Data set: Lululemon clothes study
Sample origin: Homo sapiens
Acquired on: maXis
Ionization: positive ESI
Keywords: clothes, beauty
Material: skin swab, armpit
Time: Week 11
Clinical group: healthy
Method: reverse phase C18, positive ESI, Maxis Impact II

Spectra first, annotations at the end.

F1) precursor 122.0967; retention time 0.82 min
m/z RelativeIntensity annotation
105.071 100 C8H9+ (loss of NH3)
122.097 63 C8H12N+ (precursor)
105.025 5
106.136 4
106.041 4
106.076 4
105.008 3
102.973 3
104.951 3
F2) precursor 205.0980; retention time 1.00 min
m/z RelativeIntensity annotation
188.071 100 C11H10NO2+ (loss of NH3)
205.097 44 C11H13N2O2+ (precursor)
146.062 15 C9H8NO+ (loss of C2H5NO)
189.075 15
159.093 7 C10H11N2+ (loss of CH2O2)
144.082 4
132.081 3
170.066 3
118.065 3
145.087 2
183.057 2
143.070 2
187.969 2
189.151 2
190.075 2
92.057 2
119.056 2
170.035 2
F3) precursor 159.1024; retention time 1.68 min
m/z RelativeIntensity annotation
141.091 100 C8H13O2+ (loss of H2O)
144.080 57
97.067 42 C6H9O+ (loss of C2H6O2)
123.081 33 C8H11O+ (loss of 2 H2O)
159.104 21
143.068 15
98.072 13
150.054 12
96.090 12
141.034 11
99.078 10
142.095 9
97.971 9
F4) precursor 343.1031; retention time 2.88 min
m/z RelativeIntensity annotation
181.050 100 C9H9O4+ (loss of C6H10O5)
182.053 14
343.102 14 C15H19O9+ (precursor)
199.061 10 C9H11O5+ (loss of C6H8O4)
325.091 10 C15H17O8+ (loss of H2O)
97.029 8 C5H5O2+
155.069 6 C8H11O3+ (loss of C7H8O6)
213.157 5
341.200 5
105.033 4 C7H5O+
140.048 4
127.041 4
163.075 4
145.050 4
231.140 3
278.124 3
127.078 3
111.044 3
F5) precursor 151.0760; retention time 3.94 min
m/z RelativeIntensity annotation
151.076 100 C9H11O2+ (precursor)
107.086 56 C8H11+ (loss of CO2)
133.064 22 C9H9O+ (loss of H2O)
105.070 15 C8H9+ (loss of CH2O2)
108.090 14
92.061 7
135.086 7
140.042 6
91.054 6 C7H7+ (loss of C2H4O2)
133.038 6
124.031 5
134.067 5
F6) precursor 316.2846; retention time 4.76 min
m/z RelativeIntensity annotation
280.264 100 C18H34NO+ (loss of 2 H2O)
250.252 18 C17H32N+ (loss of CH6O3)
298.274 18 C18H36NO2+ (loss of H2O)
109.092 14
278.249 13
149.059 13
214.216 12 C13H28NO+ (loss of C5H10O2)
165.137 11
299.278 10
112.078 9
248.223 9 C13H30NO3+ (loss of C5H8)
109.070 8
279.211 8
263.240 8 C18H31O+ (loss of 2 H2O + NH3)
123.118 8 C9H15+ (loss of C9H23NO3)
175.152 8
105.034 7
119.091 7
F7) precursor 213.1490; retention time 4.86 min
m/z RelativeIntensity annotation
195.137 100 C12H19O2+ (loss of H2O)
109.101 30 C8H13+ (loss of C4H8O3)
167.144 22 C11H19O+ (loss of CH2O2)
149.134 15 C11H17+ (loss of CH2O2 + H2O)
213.150 13 C12H21O3+ (precursor)
151.149 12 C11H19+ (loss of CH2O3)
196.143 10
93.069 7 C7H9+ (loss of C5H12O3)
96.078 6
169.148 6
132.089 6
150.064 6
177.127 6 C12H17O+ (loss of 2 H2O)
153.090 6 C9H13O2+ (loss of C3H8O)
154.099 6
149.063 5
111.083 5
151.131 5
F8) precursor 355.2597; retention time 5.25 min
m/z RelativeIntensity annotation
130.050 100 C5H8NO3+
355.261 93 C19H35N2O4+ (precursor)
147.075 67 C5H11N2O3+
129.065 55 C5H9N2O2+
209.192 47 C14H25O+ (loss of C5H10N2O3)
338.227 27
204.087 19
129.101 17 C6H13N2O+
84.048 16
83.058 16
101.073 16 C4H9N2O+
227.218 16
335.262 15
125.095 14 C8H13O+
209.134 14 C16H17+ (loss of C3H18N2O4)
131.058 14
191.180 14 C14H23+ (loss of C5H12N2O4)
322.138 14
F9) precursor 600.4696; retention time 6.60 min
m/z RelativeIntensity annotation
600.467 100 C30H66NO10+ (precursor)
583.441 26 C30H63O10+ (loss of NH3)
133.086 19 C6H13O3+
89.059 19 C4H9O2+
584.445 18
177.113 18 C8H17O4+
113.134 14 C8H17+
598.298 12
597.453 11
415.257 10 C18H39O10+ (loss of C12H27N)
257.247 9 C16H33O2+
221.139 9 C10H21O5+
327.208 9
127.148 8 C9H19+
258.256 7
183.194 7
125.129 7
167.129 6
F10) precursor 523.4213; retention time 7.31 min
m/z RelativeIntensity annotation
523.421 100 C28H59O8+ (precursor)
133.087 50
327.201 37 C14H31O8+ (loss of C14H28)
89.060 34
177.111 29
285.280 17 C18H37O2+
329.300 17
221.139 12
241.251 11 C16H33O+
197.225 9 C14H29+
134.091 9
283.176 8 C12H27O7+
328.203 7
117.099 7
107.071 6 C4H11O3+
286.282 5
239.146 5
113.134 4 C8H17+
F11) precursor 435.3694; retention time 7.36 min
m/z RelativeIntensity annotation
435.367 100 C24H51O6+ (precursor)
239.148 55 C10H23O6+ (loss of C14H28)
133.086 48
177.112 24
89.058 22
197.228 15 C14H29+
240.156 13
117.086 9
195.123 8 C8H19O5+
85.099 8
391.339 7 C22H47O5+ (loss of C2H4O)
329.304 6 C20H41O3+ (loss of C4H10O3)
97.104 6
285.275 6
241.155 6
392.356 5
347.316 5 C20H43O4+ (loss of C4H8O2)
118.093 5
F12) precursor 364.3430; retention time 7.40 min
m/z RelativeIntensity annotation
347.315 100 C20H43O4+ (loss of NH3)
151.096 26 C6H15O4+
348.322 17
217.035 16
91.053 12 C7H7+
347.270 11
89.059 8
349.331 8
152.100 8
162.045 8
231.036 8
245.953 8
364.339 8 C20H46NO4+ (precursor)
197.228 7 C14H29+ (loss of C6H17NO4)
127.155 7
152.127 7
284.967 7
133.087 6

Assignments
F1 (122.0967): Composition C8H12N+; not identified further.
F2 (205.0980): Composition C11H13N2O2+; not identified further.
F3 (159.1024): Likely formula C8H14O3 ([M+H]+, ion C8H15O3+).
Chance of each structure for C8H14O3 [M+H]+: 7-keto-n-caprylic acid, CC(=O)CCCCCC(=O)O: 10% | other: 90%
F4 (343.1031): Composition C15H19O9+; not identified further.
F5 (151.0760): Likely formula C9H10O2 ([M+H]+, ion C9H11O2+). Confidence 0.95.
Chance of each structure for C9H10O2 [M+H]+: 3,4-Dimethylbenzoic acid, Cc1ccc(C(=O)O)cc1C: 10% | 3,5-dimethylbenzoic acid, Cc1cc(C)cc(C(=O)O)c1: 5% | other: 85%
F6 (316.2846): Composition C18H38NO3+; not identified further. Confidence 0.94.
Chance of each structure: FA 18:1+1O, CCCCCCCCC1OC1CCCCCCCC(=O)O as [M+NH4]+: 18% | CC1NC(CCCCCCCCCCC(O)CO)CCC1O as [M+H]+: 6% | other: 76%
F7 (213.1490): Composition C12H21O3+; not identified further.
F8 (355.2597): Composition C19H35N2O4+; not identified further. Likely class: Carboxylic acids and derivatives.
F9 (600.4696): Composition C30H66NO10+; not identified further. Confidence 0.96.
F10 (523.4213): Likely formula C28H58O8 ([M+H]+, ion C28H59O8+). Likely class: Organooxygen compounds.
Chance of each structure for C28H58O8 [M+H]+: CCCCCCCCCCCCCCOCCOCCOCCOCCOCCOCCOCCO: 45% | other: 55%
F11 (435.3694): Likely formula C24H50O6 ([M+H]+, ion C24H51O6+). Likely class: Organooxygen compounds.
Chance of each structure for C24H50O6 [M+H]+: CCCCCCCCCCCCCCOCCOCCOCCOCCOCCO: 47% | other: 53%
F12 (364.3430): Composition C20H46NO4+; not identified further. This ion alone may not settle the call.
